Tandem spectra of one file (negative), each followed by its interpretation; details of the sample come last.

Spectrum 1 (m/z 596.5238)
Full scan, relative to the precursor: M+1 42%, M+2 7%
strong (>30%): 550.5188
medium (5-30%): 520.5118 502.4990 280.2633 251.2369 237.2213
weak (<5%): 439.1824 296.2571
The ion is C36H70NO5-. Class: Sphingolipids. (p = 1.00). It comes off at 8.0 min. Collision energy 35.
Peaks: 550.5188 = C35H68NO3- loss of CH2O2; 520.5118 = C34H66NO2- loss of C2H4O3; 502.4990 = C34H64NO- loss of C2H6O4; 296.2571 = C18H34NO2-; 280.2633 = C18H34NO-; 251.2369 = C17H31O-; 237.2213 = C16H29O-

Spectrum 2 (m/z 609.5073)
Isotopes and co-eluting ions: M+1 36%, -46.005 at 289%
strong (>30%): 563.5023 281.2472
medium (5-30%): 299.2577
The ion is C37H69O6-. Class: Fatty Acyls. (p = 0.95). It comes off at 8.1 min. Collision energy 35.
Peaks: 563.5023 = C36H67O4- loss of CH2O2; 299.2577 = C18H35O3-; 281.2472 = C18H33O2-

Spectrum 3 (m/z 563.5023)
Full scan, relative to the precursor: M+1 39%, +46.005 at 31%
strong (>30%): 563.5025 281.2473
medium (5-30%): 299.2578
The ion is C36H67O4-. Class: Fatty Acyls. (p = 0.96). It comes off at 8.0 min. Collision energy 35.
Peaks: 563.5025 = C36H67O4- (precursor); 299.2578 = C18H35O3-; 281.2473 = C18H33O2-

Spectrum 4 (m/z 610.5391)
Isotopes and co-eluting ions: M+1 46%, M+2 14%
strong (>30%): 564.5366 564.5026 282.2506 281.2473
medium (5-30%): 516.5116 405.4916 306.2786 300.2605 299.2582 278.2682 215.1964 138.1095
The ion is C37H72NO5-. Class: Sphingolipids. (p = 1.00). It comes off at 8.1 min. Collision energy 35.
Peaks: 564.5366 = C36H70NO3- loss of CH2O2; 564.5026 = C35H66NO4- loss of C2H6O; 516.5116 = C35H66NO- loss of C2H6O4; 306.2786 = C20H36NO-; 299.2582 = C18H35O3-; 281.2473 = C18H33O2-

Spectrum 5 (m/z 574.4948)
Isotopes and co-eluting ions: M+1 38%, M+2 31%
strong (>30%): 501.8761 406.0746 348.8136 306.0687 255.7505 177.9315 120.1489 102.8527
Not annotated. It comes off at 8.1 min. Collision energy 35.

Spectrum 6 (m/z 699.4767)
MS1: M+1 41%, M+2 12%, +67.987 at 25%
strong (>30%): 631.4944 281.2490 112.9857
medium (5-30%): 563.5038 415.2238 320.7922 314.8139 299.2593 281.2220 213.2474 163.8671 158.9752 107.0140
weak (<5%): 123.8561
Not annotated. It comes off at 8.0 min. Collision energy 35.

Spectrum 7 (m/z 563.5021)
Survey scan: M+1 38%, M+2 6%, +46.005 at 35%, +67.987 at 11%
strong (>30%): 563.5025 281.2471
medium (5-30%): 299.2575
The ion is C36H67O4-. Class: Fatty Acyls. (p = 1.00). It comes off at 8.1 min. Collision energy 35.
Peaks: 563.5025 = C36H67O4- (precursor); 299.2575 = C18H35O3-; 281.2471 = C18H33O2-

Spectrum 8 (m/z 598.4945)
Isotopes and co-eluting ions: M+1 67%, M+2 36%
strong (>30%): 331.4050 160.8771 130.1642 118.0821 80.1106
Unknown. It comes off at 7.9 min. Collision energy 35.

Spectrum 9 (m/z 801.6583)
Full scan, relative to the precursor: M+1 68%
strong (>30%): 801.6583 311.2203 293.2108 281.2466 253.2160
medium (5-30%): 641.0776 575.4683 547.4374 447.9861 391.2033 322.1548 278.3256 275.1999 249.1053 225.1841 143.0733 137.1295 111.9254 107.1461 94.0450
Unassigned. It comes off at 8.1 min. Collision energy 35.

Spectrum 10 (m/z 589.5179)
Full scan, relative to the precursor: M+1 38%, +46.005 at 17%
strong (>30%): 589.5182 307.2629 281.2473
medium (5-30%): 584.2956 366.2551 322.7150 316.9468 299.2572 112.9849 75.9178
The ion is C38H69O4-. Class: Fatty Acyls. (p = 0.99). It comes off at 8.0 min. Collision energy 35.
Peaks: 589.5182 = C38H69O4- (precursor); 307.2629 = C20H35O2-; 299.2572 = C18H35O3-; 281.2473 = C18H33O2-

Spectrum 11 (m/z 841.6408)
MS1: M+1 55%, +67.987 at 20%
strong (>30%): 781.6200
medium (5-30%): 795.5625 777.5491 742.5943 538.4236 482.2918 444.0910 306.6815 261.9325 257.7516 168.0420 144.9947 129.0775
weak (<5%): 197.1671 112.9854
The ion is C47H90N2O8P-. (p = 0.99). It comes off at 8.0 min. Collision energy 35.
Peaks: 781.6200 = C45H86N2O6P- loss of C2H4O2; 538.4236 = C28H61NO6P-; 197.1671 = C11H21N2O-; 168.0420 = C4H11NO4P-

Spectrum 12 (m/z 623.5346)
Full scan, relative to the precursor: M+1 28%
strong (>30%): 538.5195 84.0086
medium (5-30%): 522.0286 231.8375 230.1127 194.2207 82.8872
Not annotated. It comes off at 8.0 min. Collision energy 35.

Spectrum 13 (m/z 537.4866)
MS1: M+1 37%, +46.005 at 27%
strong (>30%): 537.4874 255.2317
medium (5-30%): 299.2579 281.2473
The ion is C34H65O4-. Class: Fatty Acyls. (p = 0.99). It comes off at 7.9 min. Collision energy 35.
Peaks: 537.4874 = C34H65O4- (precursor); 299.2579 = C18H35O3-; 281.2473 = C18H33O2-; 255.2317 = C16H31O2-

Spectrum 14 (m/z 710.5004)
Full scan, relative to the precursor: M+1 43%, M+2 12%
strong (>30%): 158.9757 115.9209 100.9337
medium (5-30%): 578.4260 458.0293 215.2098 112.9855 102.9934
Not annotated. It comes off at 8.1 min. Collision energy 35.

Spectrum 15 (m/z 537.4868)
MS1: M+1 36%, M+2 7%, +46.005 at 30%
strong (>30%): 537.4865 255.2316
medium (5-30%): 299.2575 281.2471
The ion is C34H65O4-. Class: Fatty Acyls. (p = 0.99). It comes off at 7.9 min. Collision energy 35.
Peaks: 537.4865 = C34H65O4- (precursor); 299.2575 = C18H35O3-; 281.2471 = C18H33O2-; 255.2316 = C16H31O2-

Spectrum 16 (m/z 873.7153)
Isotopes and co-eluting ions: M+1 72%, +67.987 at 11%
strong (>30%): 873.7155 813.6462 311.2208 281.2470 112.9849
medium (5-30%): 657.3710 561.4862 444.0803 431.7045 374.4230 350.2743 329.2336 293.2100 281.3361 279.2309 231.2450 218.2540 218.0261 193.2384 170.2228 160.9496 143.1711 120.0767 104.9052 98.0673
Not annotated. It comes off at 8.1 min. Collision energy 35.

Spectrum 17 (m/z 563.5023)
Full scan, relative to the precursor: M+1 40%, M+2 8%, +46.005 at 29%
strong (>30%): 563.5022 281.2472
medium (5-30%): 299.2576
The ion is C36H67O4-. Class: Fatty Acyls. (p = 0.96). It comes off at 7.9 min. Collision energy 35.
Peaks: 563.5022 = C36H67O4- (precursor); 299.2576 = C18H35O3-; 281.2472 = C18H33O2-

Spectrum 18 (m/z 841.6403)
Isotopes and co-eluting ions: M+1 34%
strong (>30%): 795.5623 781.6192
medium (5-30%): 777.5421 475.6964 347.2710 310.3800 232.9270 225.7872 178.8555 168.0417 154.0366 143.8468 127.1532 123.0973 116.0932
Formula only (level 4): ion C47H90N2O8P-; adduct uncertain. It comes off at 8.1 min. Collision energy 35.
Peaks: 781.6192 = C45H86N2O6P- loss of C2H4O2; 168.0417 = C4H11NO4P-

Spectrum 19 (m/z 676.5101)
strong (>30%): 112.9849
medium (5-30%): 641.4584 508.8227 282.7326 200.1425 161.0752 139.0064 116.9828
The ion is C38H71NNaO7-. This ion alone may not settle the call. (p = 0.98). It comes off at 7.9 min. Collision energy 35.
Peaks: 116.9828 = C3HO5-; 112.9849 = C2H2NaO4-

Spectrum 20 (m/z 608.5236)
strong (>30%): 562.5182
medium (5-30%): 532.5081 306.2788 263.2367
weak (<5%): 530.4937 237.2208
The ion is C37H70NO5-. (p = 1.00). It comes off at 7.9 min. Collision energy 35.
Peaks: 562.5182 = C36H68NO3- loss of CH2O2; 532.5081 = C35H66NO2- loss of C2H4O3; 530.4937 = C35H64NO2- loss of C2H6O3; 306.2788 = C20H36NO-; 263.2367 = C18H31O-; 237.2208 = C16H29O-

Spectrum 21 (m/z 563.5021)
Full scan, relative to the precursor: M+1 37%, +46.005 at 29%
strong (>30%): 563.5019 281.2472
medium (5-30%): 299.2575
The ion is C36H67O4-. Class: Fatty Acyls. (p = 0.96). It comes off at 8.0 min. Collision energy 35.
Peaks: 563.5019 = C36H67O4- (precursor); 299.2575 = C18H35O3-; 281.2472 = C18H33O2-

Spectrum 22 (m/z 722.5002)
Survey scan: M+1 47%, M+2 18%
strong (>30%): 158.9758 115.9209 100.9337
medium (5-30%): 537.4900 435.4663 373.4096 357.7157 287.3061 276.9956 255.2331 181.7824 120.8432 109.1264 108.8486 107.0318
No confident match or formula. It comes off at 7.9 min. Collision energy 35.

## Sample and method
Sample origin: Homo sapiens
Mass spectrometer: Obitrap ID-X Tribrid
Clinical group: deceased body donor
Time: 872 days post-mortem
Material: tibial bone
Method: HILIC, negative ESI, metabolomics
Decomposition stage: Skeletonised
Dataset: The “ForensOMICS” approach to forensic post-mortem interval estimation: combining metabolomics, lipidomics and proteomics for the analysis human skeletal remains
